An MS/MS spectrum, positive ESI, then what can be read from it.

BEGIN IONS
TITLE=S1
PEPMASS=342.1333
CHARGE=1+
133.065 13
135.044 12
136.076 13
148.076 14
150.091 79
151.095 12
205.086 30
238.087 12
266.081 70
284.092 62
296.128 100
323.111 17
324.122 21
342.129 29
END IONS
Ion C19H20NO5+, likely [M+H]+ of C19H19NO5; structure open. (p = 0.84). Retention 3.0 min.
Annotated peaks: m/z 133.065 C9H9O+; m/z 135.044 C8H7O2+; m/z 136.076 C8H10NO+; m/z 148.076 C9H10NO+; m/z 150.091 C9H12NO+; m/z 205.086 C12H13O3+; m/z 238.087 C15H12NO2+; m/z 266.081 C16H12NO3+ (C3H8O2 lost); m/z 284.092 C16H14NO4+ (C3H6O lost); m/z 296.128 C18H18NO3+ (CH2O2 lost)

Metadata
Sample origin: Alternaria
Instrument: Q Exactive
Sample: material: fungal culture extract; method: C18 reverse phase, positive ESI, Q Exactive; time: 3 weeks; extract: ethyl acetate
Data set: Chemical and Genetic Fungal Diversity
